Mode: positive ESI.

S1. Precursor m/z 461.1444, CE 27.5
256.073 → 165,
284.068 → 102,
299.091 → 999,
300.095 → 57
C23H25O10+; most likely C23H24O10 as [M+H]+. No structure assigned. Class: Isoflavonoids. Estimated probability 0.93.
Peaks: 299.091: C17H15O5+ | 284.068: C16H12O5+• | 256.073: C15H12O4+•
Possible structures for C23H24O10 [M+H]+ (probability): 6,4'-Dimethoxyisoflavone-7-glucoside, COc1ccc(-c2coc3cc(OC4OC(CO)C(O)C(O)C4O)c(OC)cc3c2=O)cc1 (10%) | none of these (90%)

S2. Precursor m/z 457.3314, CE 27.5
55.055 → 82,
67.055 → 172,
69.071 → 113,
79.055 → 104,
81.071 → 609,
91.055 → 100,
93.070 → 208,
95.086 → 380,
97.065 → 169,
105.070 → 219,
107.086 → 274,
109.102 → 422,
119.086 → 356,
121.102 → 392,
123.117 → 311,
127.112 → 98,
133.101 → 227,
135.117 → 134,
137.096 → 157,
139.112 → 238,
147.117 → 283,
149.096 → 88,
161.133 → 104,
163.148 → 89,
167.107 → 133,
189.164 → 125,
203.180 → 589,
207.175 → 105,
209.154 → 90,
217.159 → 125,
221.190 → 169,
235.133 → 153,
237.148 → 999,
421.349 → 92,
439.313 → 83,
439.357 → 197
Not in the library, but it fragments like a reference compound (CC(=CCCC(C)C1CCC2(C)C3=CCC4C(C)(C)C(=O)CCC4(C)C3CCC12C)C(=O)O) offset by +1.9793 = +O -CH2. Ion C29H45O4+, neutral C29H44O4. The link is tentative.
Peaks: 237.148: C14H21O3+ | 217.159: C15H21O+ | 209.154: C13H21O2+ | 207.175: C14H23O+ | 203.180: C15H23+ | 189.164: C14H21+ | 163.148: C12H19+ | 161.133: C12H17+ | 149.096: C10H13O+ | 147.117: C11H15+ | 139.112: C9H15O+ | 137.096: C9H13O+ | 135.117: C10H15+ | 133.101: C10H13+ | 123.117: C9H15+ | 121.102: C9H13+ | 119.086: C9H11+ | 109.102: C8H13+ | 107.086: C8H11+ | 105.070: C8H9+ | 97.065: C6H9O+ | 95.086: C7H11+ | 93.070: C7H9+ | 91.055: C7H7+ | 81.071: C6H9+ | 79.055: C6H7+ | 69.071: C5H9+ | 67.055: C5H7+ | 55.055: C4H7+

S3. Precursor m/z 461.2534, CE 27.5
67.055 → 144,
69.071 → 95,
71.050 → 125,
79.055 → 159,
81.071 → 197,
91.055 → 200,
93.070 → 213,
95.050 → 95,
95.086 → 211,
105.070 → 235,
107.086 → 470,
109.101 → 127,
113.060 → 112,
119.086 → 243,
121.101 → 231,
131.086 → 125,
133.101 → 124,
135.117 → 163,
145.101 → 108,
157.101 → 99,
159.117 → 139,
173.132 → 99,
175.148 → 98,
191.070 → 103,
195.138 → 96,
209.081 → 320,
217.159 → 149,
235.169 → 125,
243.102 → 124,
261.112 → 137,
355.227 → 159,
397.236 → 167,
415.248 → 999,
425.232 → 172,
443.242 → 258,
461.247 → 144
The ion is C26H37O7+. Estimated probability 0.99.
Peaks: 443.242: C26H35O6+ (loss of H2O) | 425.232: C26H33O5+ (loss of 2 H2O) | 415.248: C25H35O5+ (loss of CH2O2) | 355.227: C23H31O3+ | 261.112: C15H17O4+ | 243.102: C15H15O3+ | 235.169: C15H23O2+ | 217.159: C15H21O+ | 209.081: C11H13O4+ | 195.138: C12H19O2+ | 191.070: C11H11O3+ | 175.148: C13H19+ | 173.132: C13H17+ | 159.117: C12H15+ | 157.101: C12H13+ | 145.101: C11H13+ | 135.117: C10H15+ | 133.101: C10H13+ | 131.086: C10H11+ | 121.101: C9H13+ | 119.086: C9H11+ | 113.060: C6H9O2+ | 109.101: C8H13+ | 107.086: C8H11+ | 105.070: C8H9+ | 95.086: C7H11+ | 95.050: C6H7O+ | 93.070: C7H9+ | 91.055: C7H7+ | 81.071: C6H9+ | 79.055: C6H7+ | 71.050: C4H7O+ | 69.071: C5H9+ | 67.055: C5H7+

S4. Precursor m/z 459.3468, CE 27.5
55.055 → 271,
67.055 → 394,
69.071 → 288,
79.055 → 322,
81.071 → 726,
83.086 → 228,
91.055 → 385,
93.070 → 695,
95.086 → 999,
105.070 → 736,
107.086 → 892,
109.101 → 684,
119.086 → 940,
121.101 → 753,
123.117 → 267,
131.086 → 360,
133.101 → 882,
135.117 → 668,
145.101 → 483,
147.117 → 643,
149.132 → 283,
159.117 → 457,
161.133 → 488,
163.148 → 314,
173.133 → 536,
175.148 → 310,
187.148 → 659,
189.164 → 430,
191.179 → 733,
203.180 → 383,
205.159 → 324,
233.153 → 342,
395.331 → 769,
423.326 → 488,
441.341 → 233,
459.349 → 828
C29H47O4+; most likely C29H46O4 as [M+H]+. No structure assigned. Class: Prenol lipids. Estimated probability 0.80.
Peaks: 459.349: precursor | 423.326: C29H43O2+ (loss of 2 H2O) | 395.331: C28H43O+ (loss of CH2O2 + H2O) | 233.153: C15H21O2+ | 205.159: C14H21O+ | 203.180: C15H23+ | 191.179: C14H23+ | 189.164: C14H21+ | 187.148: C14H19+ | 175.148: C13H19+ | 173.133: C13H17+ | 163.148: C12H19+ | 161.133: C12H17+ | 159.117: C12H15+ | 149.132: C11H17+ | 147.117: C11H15+ | 145.101: C11H13+ | 135.117: C10H15+ | 133.101: C10H13+ | 131.086: C10H11+ | 123.117: C9H15+ | 121.101: C9H13+ | 119.086: C9H11+ | 109.101: C8H13+ | 107.086: C8H11+ | 105.070: C8H9+ | 95.086: C7H11+ | 93.070: C7H9+ | 91.055: C7H7+ | 83.086: C6H11+ | 81.071: C6H9+ | 79.055: C6H7+ | 69.071: C5H9+ | 67.055: C5H7+ | 55.055: C4H7+

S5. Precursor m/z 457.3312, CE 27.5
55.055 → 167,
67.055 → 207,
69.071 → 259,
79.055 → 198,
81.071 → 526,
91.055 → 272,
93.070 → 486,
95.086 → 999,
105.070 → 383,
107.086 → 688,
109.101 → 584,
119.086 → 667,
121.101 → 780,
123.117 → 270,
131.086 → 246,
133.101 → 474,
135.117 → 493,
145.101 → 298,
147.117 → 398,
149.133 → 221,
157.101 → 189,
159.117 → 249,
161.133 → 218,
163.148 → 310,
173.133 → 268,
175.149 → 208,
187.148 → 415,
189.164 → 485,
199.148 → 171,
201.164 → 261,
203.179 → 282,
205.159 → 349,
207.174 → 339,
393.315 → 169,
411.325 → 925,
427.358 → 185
Level 3: related to the [M+H]+ ion of a known compound, CC(=CCCC(C)C1CCC2(C)C3=CCC4C(C)(C)C(=O)CCC4(C)C3CCC12C)C(=O)O, with +O -CH2 (+1.9793 Da). Ion C29H45O4+, neutral C29H44O4. The scaffold is a hypothesis.
Peaks: 207.174: C14H23O+ | 205.159: C14H21O+ | 203.179: C15H23+ | 201.164: C15H21+ | 199.148: C15H19+ | 189.164: C14H21+ | 187.148: C14H19+ | 175.149: C13H19+ | 173.133: C13H17+ | 163.148: C12H19+ | 161.133: C12H17+ | 159.117: C12H15+ | 149.133: C11H17+ | 147.117: C11H15+ | 145.101: C11H13+ | 135.117: C10H15+ | 133.101: C10H13+ | 131.086: C10H11+ | 123.117: C9H15+ | 121.101: C9H13+ | 119.086: C9H11+ | 109.101: C8H13+ | 107.086: C8H11+ | 105.070: C8H9+ | 95.086: C7H11+ | 93.070: C7H9+ | 91.055: C7H7+ | 81.071: C6H9+ | 79.055: C6H7+ | 69.071: C5H9+ | 67.055: C5H7+ | 55.055: C4H7+

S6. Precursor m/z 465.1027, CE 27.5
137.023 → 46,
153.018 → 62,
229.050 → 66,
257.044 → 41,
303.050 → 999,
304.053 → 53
The ion is C21H21O12+. Class: Flavonoids. Estimated probability 1.00.
Peaks: 303.050: C15H11O7+ | 257.044: C14H9O5+ | 229.050: C13H9O4+ | 153.018: C7H5O4+ | 137.023: C7H5O3+

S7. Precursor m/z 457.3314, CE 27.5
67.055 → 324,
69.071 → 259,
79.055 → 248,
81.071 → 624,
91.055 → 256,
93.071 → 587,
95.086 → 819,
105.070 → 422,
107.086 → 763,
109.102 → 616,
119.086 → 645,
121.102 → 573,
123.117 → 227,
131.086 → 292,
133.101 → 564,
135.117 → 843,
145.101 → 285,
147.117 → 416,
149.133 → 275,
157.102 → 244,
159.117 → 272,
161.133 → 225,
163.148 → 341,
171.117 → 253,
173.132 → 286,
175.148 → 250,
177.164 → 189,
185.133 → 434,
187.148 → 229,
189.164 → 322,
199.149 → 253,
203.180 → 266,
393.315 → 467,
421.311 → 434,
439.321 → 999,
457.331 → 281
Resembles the [M+H-H2O]+ spectrum of Asiatic Acid (CC1CCC2(C(=O)O)CCC3(C)C(=CCC4C5(C)CC(O)C(O)C(C)(CO)C5CCC43C)C2C1C, m/z 471.3469); the precursor differs by -CH2. Ion formula C29H45O4+. The link is tentative.
Peaks: 457.331: precursor | 439.321: C29H43O3+ (loss of H2O) | 421.311: C29H41O2+ (loss of 2 H2O) | 393.315: C28H41O+ (loss of CH2O2 + H2O) | 203.180: C15H23+ | 199.149: C15H19+ | 189.164: C14H21+ | 187.148: C14H19+ | 185.133: C14H17+ | 177.164: C13H21+ | 175.148: C13H19+ | 173.132: C13H17+ | 171.117: C13H15+ | 163.148: C12H19+ | 161.133: C12H17+ | 159.117: C12H15+ | 157.102: C12H13+ | 149.133: C11H17+ | 147.117: C11H15+ | 145.101: C11H13+ | 135.117: C10H15+ | 133.101: C10H13+ | 131.086: C10H11+ | 121.102: C9H13+ | 119.086: C9H11+ | 109.102: C8H13+ | 107.086: C8H11+ | 105.070: C8H9+ | 95.086: C7H11+ | 93.071: C7H9+ | 91.055: C7H7+ | 81.071: C6H9+ | 79.055: C6H7+ | 69.071: C5H9+ | 67.055: C5H7+

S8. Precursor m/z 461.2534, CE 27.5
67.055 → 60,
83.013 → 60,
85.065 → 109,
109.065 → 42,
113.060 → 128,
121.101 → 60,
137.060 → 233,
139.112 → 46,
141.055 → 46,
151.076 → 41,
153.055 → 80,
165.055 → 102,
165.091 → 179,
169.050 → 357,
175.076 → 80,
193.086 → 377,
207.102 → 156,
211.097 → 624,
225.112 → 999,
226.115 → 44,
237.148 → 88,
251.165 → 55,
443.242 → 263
The ion is C26H37O7+. Estimated probability 0.99.
Peaks: 443.242: C26H35O6+ (loss of H2O) | 251.165: C15H23O3+ | 237.148: C14H21O3+ | 225.112: C12H17O4+ | 211.097: C11H15O4+ | 207.102: C12H15O3+ | 193.086: C11H13O3+ | 175.076: C11H11O2+ | 169.050: C8H9O4+ | 165.091: C10H13O2+ | 165.055: C9H9O3+ | 153.055: C8H9O3+ | 151.076: C9H11O2+ | 141.055: C7H9O3+ | 139.112: C9H15O+ | 137.060: C8H9O2+ | 121.101: C9H13+ | 113.060: C6H9O2+ | 109.065: C7H9O+ | 85.065: C5H9O+ | 83.013: C4H3O2+ | 67.055: C5H7+

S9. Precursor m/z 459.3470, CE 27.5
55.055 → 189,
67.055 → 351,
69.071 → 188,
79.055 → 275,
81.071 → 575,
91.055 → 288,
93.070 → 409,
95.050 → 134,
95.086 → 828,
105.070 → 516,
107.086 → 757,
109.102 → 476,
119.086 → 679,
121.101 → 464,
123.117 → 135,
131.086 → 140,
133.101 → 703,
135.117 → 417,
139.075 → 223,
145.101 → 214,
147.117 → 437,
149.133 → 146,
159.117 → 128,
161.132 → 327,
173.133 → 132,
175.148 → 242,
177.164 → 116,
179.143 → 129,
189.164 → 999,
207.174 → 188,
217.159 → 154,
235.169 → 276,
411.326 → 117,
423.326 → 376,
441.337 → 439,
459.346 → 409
C29H47O4+; most likely C29H46O4 as [M+H]+. No structure assigned. Class: Prenol lipids. Estimated probability 0.79.
Peaks: 459.346: precursor | 441.337: C29H45O3+ (loss of H2O) | 423.326: C29H43O2+ (loss of 2 H2O) | 411.326: C28H43O2+ (loss of CH4O2) | 235.169: C15H23O2+ | 217.159: C15H21O+ | 207.174: C14H23O+ | 189.164: C14H21+ | 179.143: C12H19O+ | 177.164: C13H21+ | 175.148: C13H19+ | 173.133: C13H17+ | 161.132: C12H17+ | 159.117: C12H15+ | 149.133: C11H17+ | 147.117: C11H15+ | 145.101: C11H13+ | 139.075: C8H11O2+ | 135.117: C10H15+ | 133.101: C10H13+ | 131.086: C10H11+ | 123.117: C9H15+ | 121.101: C9H13+ | 119.086: C9H11+ | 109.102: C8H13+ | 107.086: C8H11+ | 105.070: C8H9+ | 95.086: C7H11+ | 95.050: C6H7O+ | 93.070: C7H9+ | 91.055: C7H7+ | 81.071: C6H9+ | 79.055: C6H7+ | 69.071: C5H9+ | 67.055: C5H7+ | 55.055: C4H7+

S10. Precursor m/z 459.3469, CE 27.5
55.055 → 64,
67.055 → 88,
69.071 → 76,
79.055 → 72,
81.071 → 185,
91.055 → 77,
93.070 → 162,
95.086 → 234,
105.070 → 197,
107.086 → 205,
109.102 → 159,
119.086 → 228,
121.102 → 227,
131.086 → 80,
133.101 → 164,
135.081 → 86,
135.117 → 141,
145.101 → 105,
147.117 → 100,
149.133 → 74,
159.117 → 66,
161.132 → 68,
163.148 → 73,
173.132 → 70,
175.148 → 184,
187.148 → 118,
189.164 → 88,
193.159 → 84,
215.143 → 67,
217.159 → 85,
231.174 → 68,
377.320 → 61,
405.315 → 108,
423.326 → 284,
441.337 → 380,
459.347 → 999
C29H47O4+; most likely C29H46O4 as [M+H]+. No structure assigned. Class: Prenol lipids. Estimated probability 0.79.
Peaks: 459.347: precursor | 441.337: C29H45O3+ (loss of H2O) | 423.326: C29H43O2+ (loss of 2 H2O) | 405.315: C29H41O+ (loss of 3 H2O) | 377.320: C28H41+ (loss of CH6O4) | 231.174: C16H23O+ | 217.159: C15H21O+ | 215.143: C15H19O+ | 193.159: C13H21O+ | 189.164: C14H21+ | 187.148: C14H19+ | 175.148: C13H19+ | 173.132: C13H17+ | 163.148: C12H19+ | 161.132: C12H17+ | 159.117: C12H15+ | 149.133: C11H17+ | 147.117: C11H15+ | 145.101: C11H13+ | 135.117: C10H15+ | 135.081: C9H11O+ | 133.101: C10H13+ | 131.086: C10H11+ | 121.102: C9H13+ | 119.086: C9H11+ | 109.102: C8H13+ | 107.086: C8H11+ | 105.070: C8H9+ | 95.086: C7H11+ | 93.070: C7H9+ | 91.055: C7H7+ | 81.071: C6H9+ | 79.055: C6H7+ | 69.071: C5H9+ | 67.055: C5H7+ | 55.055: C4H7+

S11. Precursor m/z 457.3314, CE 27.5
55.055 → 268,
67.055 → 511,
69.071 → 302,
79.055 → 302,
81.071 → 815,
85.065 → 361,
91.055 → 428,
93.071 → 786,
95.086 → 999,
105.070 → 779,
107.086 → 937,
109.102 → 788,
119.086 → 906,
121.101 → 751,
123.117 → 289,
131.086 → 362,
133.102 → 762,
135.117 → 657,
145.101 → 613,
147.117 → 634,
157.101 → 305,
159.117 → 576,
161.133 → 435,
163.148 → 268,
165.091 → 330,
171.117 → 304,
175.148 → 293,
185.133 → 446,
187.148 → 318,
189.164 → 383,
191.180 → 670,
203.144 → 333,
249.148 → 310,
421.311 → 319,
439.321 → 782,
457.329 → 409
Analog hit: Asiatic Acid | CC1CCC2(C(=O)O)CCC3(C)C(=CCC4C5(C)CC(O)C(O)C(C)(CO)C5CCC43C)C2C1C | [M+H-H2O]+ | delta -14.0157 | -CH2. That gives C29H45O4+. Treat the relationship as a lead only.
Peaks: 457.329: precursor | 439.321: C29H43O3+ (loss of H2O) | 421.311: C29H41O2+ (loss of 2 H2O) | 191.180: C14H23+ | 189.164: C14H21+ | 187.148: C14H19+ | 185.133: C14H17+ | 175.148: C13H19+ | 171.117: C13H15+ | 163.148: C12H19+ | 161.133: C12H17+ | 159.117: C12H15+ | 157.101: C12H13+ | 147.117: C11H15+ | 145.101: C11H13+ | 135.117: C10H15+ | 133.102: C10H13+ | 131.086: C10H11+ | 121.101: C9H13+ | 119.086: C9H11+ | 109.102: C8H13+ | 107.086: C8H11+ | 105.070: C8H9+ | 95.086: C7H11+ | 93.071: C7H9+ | 91.055: C7H7+ | 81.071: C6H9+ | 79.055: C6H7+ | 69.071: C5H9+ | 67.055: C5H7+ | 55.055: C4H7+

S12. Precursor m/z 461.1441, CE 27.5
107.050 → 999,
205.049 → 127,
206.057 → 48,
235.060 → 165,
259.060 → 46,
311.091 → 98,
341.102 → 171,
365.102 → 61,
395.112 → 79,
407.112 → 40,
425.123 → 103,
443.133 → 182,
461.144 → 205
The ion is C23H25O10+. Estimated probability 1.00.
Peaks: 461.144: precursor | 443.133: C23H23O9+ (loss of H2O) | 425.123: C23H21O8+ (loss of 2 H2O) | 407.112: C23H19O7+ (loss of 3 H2O) | 395.112: C22H19O7+ (loss of CH6O3) | 365.102: C21H17O6+ (loss of C2H8O4) | 341.102: C19H17O6+ | 311.091: C18H15O5+ | 259.060: C14H11O5+ | 235.060: C12H11O5+ | 205.049: C11H9O4+ | 107.050: C7H7O+

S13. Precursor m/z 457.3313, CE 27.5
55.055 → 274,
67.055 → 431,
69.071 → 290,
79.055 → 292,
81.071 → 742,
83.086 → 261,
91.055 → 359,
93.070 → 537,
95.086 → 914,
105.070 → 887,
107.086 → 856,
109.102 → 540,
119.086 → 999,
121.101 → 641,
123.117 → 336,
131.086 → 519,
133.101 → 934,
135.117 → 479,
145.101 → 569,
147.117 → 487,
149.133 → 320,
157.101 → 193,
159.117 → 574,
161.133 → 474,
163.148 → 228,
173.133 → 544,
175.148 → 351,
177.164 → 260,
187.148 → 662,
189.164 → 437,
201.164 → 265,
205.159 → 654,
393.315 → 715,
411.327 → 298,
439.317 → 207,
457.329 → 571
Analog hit: Asiatic Acid | CC1CCC2(C(=O)O)CCC3(C)C(=CCC4C5(C)CC(O)C(O)C(C)(CO)C5CCC43C)C2C1C | [M+H-H2O]+ | delta -14.0157 | -CH2. That gives C29H45O4+. The formula is firmer than the structure.
Peaks: 457.329: precursor | 411.327: C28H43O2+ (loss of CH2O2) | 393.315: C28H41O+ (loss of CH2O2 + H2O) | 205.159: C14H21O+ | 201.164: C15H21+ | 189.164: C14H21+ | 187.148: C14H19+ | 177.164: C13H21+ | 175.148: C13H19+ | 173.133: C13H17+ | 163.148: C12H19+ | 161.133: C12H17+ | 159.117: C12H15+ | 157.101: C12H13+ | 149.133: C11H17+ | 147.117: C11H15+ | 145.101: C11H13+ | 135.117: C10H15+ | 133.101: C10H13+ | 131.086: C10H11+ | 121.101: C9H13+ | 119.086: C9H11+ | 109.102: C8H13+ | 107.086: C8H11+ | 105.070: C8H9+ | 95.086: C7H11+ | 93.070: C7H9+ | 91.055: C7H7+ | 81.071: C6H9+ | 79.055: C6H7+ | 69.071: C5H9+ | 67.055: C5H7+ | 55.055: C4H7+

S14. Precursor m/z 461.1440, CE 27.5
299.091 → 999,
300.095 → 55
C23H25O10+; most likely C23H24O10 as [M+H]+. No structure assigned. Estimated probability 0.97.
Peaks: 299.091: C17H15O5+

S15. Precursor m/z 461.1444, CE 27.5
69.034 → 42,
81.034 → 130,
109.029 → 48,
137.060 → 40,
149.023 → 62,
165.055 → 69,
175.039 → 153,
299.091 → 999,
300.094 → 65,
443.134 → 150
The ion is C23H25O10+. Estimated probability 1.00.
Peaks: 443.134: C23H23O9+ (loss of H2O) | 299.091: C17H15O5+ | 175.039: C10H7O3+ | 165.055: C9H9O3+ | 149.023: C8H5O3+ | 137.060: C8H9O2+ | 109.029: C6H5O2+ | 81.034: C5H5O+ | 69.034: C4H5O+

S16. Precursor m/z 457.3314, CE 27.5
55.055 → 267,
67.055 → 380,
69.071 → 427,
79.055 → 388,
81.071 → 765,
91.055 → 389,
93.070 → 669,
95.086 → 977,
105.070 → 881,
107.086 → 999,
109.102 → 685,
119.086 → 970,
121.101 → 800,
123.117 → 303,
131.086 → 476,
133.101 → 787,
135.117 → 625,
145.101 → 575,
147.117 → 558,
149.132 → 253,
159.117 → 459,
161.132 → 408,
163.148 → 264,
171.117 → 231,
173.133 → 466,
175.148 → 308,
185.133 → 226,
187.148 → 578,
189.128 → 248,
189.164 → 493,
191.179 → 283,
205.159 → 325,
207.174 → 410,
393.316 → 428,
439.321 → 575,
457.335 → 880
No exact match. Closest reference: Asiatic Acid, CC1CCC2(C(=O)O)CCC3(C)C(=CCC4C5(C)CC(O)C(O)C(C)(CO)C5CCC43C)C2C1C ([M+H-H2O]+ 471.3469), shifted by -14.0157 (-CH2). That gives C29H45O4+. The formula is firmer than the structure.
Peaks: 457.335: precursor | 439.321: C29H43O3+ (loss of H2O) | 393.316: C28H41O+ (loss of CH2O2 + H2O) | 205.159: C14H21O+ | 191.179: C14H23+ | 189.164: C14H21+ | 187.148: C14H19+ | 185.133: C14H17+ | 175.148: C13H19+ | 173.133: C13H17+ | 171.117: C13H15+ | 163.148: C12H19+ | 161.132: C12H17+ | 159.117: C12H15+ | 149.132: C11H17+ | 147.117: C11H15+ | 145.101: C11H13+ | 135.117: C10H15+ | 133.101: C10H13+ | 131.086: C10H11+ | 121.101: C9H13+ | 119.086: C9H11+ | 109.102: C8H13+ | 107.086: C8H11+ | 105.070: C8H9+ | 95.086: C7H11+ | 93.070: C7H9+ | 91.055: C7H7+ | 81.071: C6H9+ | 79.055: C6H7+ | 69.071: C5H9+ | 67.055: C5H7+ | 55.055: C4H7+

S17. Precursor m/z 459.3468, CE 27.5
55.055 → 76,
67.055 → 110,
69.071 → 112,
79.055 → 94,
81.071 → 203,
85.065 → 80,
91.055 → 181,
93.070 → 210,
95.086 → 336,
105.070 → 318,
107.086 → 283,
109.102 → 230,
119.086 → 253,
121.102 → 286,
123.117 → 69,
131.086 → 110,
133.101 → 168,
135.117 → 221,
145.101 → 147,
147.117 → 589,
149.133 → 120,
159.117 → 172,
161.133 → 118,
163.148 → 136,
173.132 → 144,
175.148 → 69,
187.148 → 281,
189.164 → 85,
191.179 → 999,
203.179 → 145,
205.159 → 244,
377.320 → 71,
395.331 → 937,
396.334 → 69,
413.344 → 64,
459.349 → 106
C29H47O4+; most likely C29H46O4 as [M+H]+. No structure assigned. Class: Prenol lipids. Estimated probability 0.95.
Peaks: 459.349: precursor | 395.331: C28H43O+ (loss of CH2O2 + H2O) | 377.320: C28H41+ (loss of CH6O4) | 205.159: C14H21O+ | 203.179: C15H23+ | 191.179: C14H23+ | 189.164: C14H21+ | 187.148: C14H19+ | 175.148: C13H19+ | 173.132: C13H17+ | 163.148: C12H19+ | 161.133: C12H17+ | 159.117: C12H15+ | 149.133: C11H17+ | 147.117: C11H15+ | 145.101: C11H13+ | 135.117: C10H15+ | 133.101: C10H13+ | 131.086: C10H11+ | 123.117: C9H15+ | 121.102: C9H13+ | 119.086: C9H11+ | 109.102: C8H13+ | 107.086: C8H11+ | 105.070: C8H9+ | 95.086: C7H11+ | 93.070: C7H9+ | 91.055: C7H7+ | 85.065: C5H9O+ | 81.071: C6H9+ | 79.055: C6H7+ | 69.071: C5H9+ | 67.055: C5H7+ | 55.055: C4H7+
Possible structures for C29H46O4 [M+H]+ (probability): Platanic acid, CC(=O)C1CCC2(C(=O)O)CCC3(C)C(CCC4C5(C)CCC(O)C(C)(C)C5CCC43C)C12 (21%) | none of these (79%)

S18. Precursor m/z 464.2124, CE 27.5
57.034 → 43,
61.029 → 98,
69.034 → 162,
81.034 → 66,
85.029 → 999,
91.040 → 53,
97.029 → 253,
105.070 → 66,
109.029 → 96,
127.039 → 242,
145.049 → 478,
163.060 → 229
C20H34NO11+; most likely C20H30O11 as [M+NH4]+. No structure assigned. Class: Organooxygen compounds. Estimated probability 0.99.
Peaks: 163.060: C6H11O5+ | 145.049: C6H9O4+ | 127.039: C6H7O3+ | 109.029: C6H5O2+ | 105.070: C8H9+ | 97.029: C5H5O2+ | 91.040: C3H7O3+ | 85.029: C4H5O2+ | 81.034: C5H5O+ | 69.034: C4H5O+ | 61.029: C2H5O2+ | 57.034: C3H5O+
Possible structures for C20H30O11 [M+NH4]+ (probability): OCC1OC(OCC2OC(OCCc3ccccc3)C(O)C(O)C2O)C(O)C(O)C1O (13%) | Phenethyl sophoroside, OCC1OC(OC2C(OCCc3ccccc3)OC(CO)C(O)C2O)C(O)C(O)C1O (7%) | none of these (80%)

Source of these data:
Organism listed for the study: Callistemon rigidus
Mass spectrometer: Q Exactive
Data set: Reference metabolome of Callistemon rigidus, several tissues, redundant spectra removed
